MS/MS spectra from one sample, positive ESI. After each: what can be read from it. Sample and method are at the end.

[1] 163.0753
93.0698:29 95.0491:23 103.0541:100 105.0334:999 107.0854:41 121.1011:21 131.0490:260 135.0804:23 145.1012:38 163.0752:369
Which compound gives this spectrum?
Composition C10H11O2+; not identified further. (p = 1.00). Retention 3.7 min.
Assigned peaks: m/z 163.0752 precursor; m/z 131.0490 C9H7O+ loss of CH4O; m/z 107.0854 C8H11+ loss of C2O2; m/z 105.0334 C7H5O+ loss of C3H6O; m/z 103.0541 C8H7+ loss of C2H4O2

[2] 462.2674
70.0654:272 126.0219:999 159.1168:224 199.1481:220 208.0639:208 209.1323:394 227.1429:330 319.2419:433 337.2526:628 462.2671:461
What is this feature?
Ion formula probably C26H40NO4S+. (p = 0.64). Retention 3.6 min.
Assigned peaks: m/z 462.2671 precursor; m/z 337.2526 C24H33O+ loss of C2H7NO3S; m/z 319.2419 C24H31+ loss of C2H9NO4S; m/z 227.1429 C16H19O+; m/z 209.1323 C16H17+; m/z 208.0639 C7H14NO4S+; m/z 199.1481 C15H19+; m/z 159.1168 C12H15+; m/z 126.0219 C2H8NO3S+; m/z 70.0654 C4H8N+

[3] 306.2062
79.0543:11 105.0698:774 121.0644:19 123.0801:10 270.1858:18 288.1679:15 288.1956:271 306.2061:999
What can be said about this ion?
Ion C18H28NO3+, likely [M+H]+ of C18H27NO3; structure open. (p = 0.87). Retention 3.6 min.
Assigned peaks: m/z 306.2061 precursor; m/z 288.1956 C18H26NO2+ loss of H2O; m/z 105.0698 C8H9+

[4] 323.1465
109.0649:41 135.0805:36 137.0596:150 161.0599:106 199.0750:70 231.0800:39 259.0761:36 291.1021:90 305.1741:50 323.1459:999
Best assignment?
Composition C15H24NaO6+; not identified further. Another ion of the same compound would help confirm this. (p = 0.95). Retention 3.6 min.
Assigned peaks: m/z 323.1459 precursor; m/z 199.0750 C13H11O2+ loss of C2H13NaO4; m/z 161.0599 C10H9O2+ loss of C5H15NaO4; m/z 137.0596 C8H9O2+ loss of C7H15NaO4; m/z 135.0805 C9H11O+ loss of C6H13NaO5; m/z 109.0649 C7H9O+

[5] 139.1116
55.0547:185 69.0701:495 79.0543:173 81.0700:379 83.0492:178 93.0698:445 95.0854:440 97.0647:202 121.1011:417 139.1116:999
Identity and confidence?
Composition C9H15O+; not identified further. (p = 1.00). Retention 3.7 min.
Assigned peaks: m/z 139.1116 precursor; m/z 121.1011 C9H13+ loss of H2O; m/z 97.0647 C6H9O+ loss of C3H6; m/z 95.0854 C7H11+ loss of C2H4O; m/z 93.0698 C7H9+ loss of C2H6O; m/z 83.0492 C5H7O+ loss of C4H8; m/z 81.0700 C6H9+ loss of C3H6O; m/z 79.0543 C6H7+ loss of C3H8O; m/z 69.0701 C5H9+ loss of C4H6O; m/z 55.0547 C4H7+ loss of C5H8O

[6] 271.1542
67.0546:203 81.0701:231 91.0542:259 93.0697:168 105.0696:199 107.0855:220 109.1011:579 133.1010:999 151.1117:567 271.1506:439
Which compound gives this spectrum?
Composition C14H23O5+; not identified further. (p = 0.99). Retention 3.7 min.
Assigned peaks: m/z 151.1117 C10H15O+ loss of C4H8O4; m/z 133.1010 C10H13+ loss of C4H10O5; m/z 109.1011 C8H13+ loss of C6H10O5; m/z 107.0855 C8H11+ loss of C6H12O5; m/z 105.0696 C8H9+ loss of C6H14O5; m/z 93.0697 C7H9+ loss of C7H14O5; m/z 91.0542 C7H7+ loss of C7H16O5; m/z 81.0701 C6H9+ loss of C8H14O5; m/z 67.0546 C5H7+

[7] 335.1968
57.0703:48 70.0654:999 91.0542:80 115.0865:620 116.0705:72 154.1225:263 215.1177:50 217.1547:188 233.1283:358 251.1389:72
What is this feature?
Ion C18H27N2O4+; neutral C18H26N2O4, RDBE 7; structure open. Retention 3.7 min.
Assigned peaks: m/z 251.1389 C13H19N2O3+ loss of C5H8O; m/z 233.1283 C13H17N2O2+ loss of C5H10O2; m/z 217.1547 C10H21N2O3+ loss of C8H6O; m/z 215.1177 C13H15N2O+ loss of C5H12O3; m/z 154.1225 C9H16NO+ loss of C9H11NO3; m/z 116.0705 C5H10NO2+; m/z 115.0865 C5H11N2O+; m/z 91.0542 C7H7+; m/z 70.0654 C4H8N+; m/z 57.0703 C4H9+

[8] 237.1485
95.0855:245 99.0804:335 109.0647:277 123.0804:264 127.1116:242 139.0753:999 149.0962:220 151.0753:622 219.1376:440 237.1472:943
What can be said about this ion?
Composition C14H21O3+; not identified further. (p = 1.00). Retention 3.7 min.
Assigned peaks: m/z 237.1472 precursor; m/z 219.1376 C14H19O2+ loss of H2O; m/z 151.0753 C9H11O2+ loss of C5H10O; m/z 149.0962 C10H13O+ loss of C4H8O2; m/z 139.0753 C8H11O2+ loss of C6H10O; m/z 127.1116 C8H15O+ loss of C6H6O2; m/z 123.0804 C8H11O+ loss of C6H10O2; m/z 109.0647 C7H9O+ loss of C7H12O2; m/z 99.0804 C6H11O+ loss of C8H10O2; m/z 95.0855 C7H11+ loss of C7H10O3

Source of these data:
Source given for the study: environmental samples
Mass spectrometer: Q Exactive
Study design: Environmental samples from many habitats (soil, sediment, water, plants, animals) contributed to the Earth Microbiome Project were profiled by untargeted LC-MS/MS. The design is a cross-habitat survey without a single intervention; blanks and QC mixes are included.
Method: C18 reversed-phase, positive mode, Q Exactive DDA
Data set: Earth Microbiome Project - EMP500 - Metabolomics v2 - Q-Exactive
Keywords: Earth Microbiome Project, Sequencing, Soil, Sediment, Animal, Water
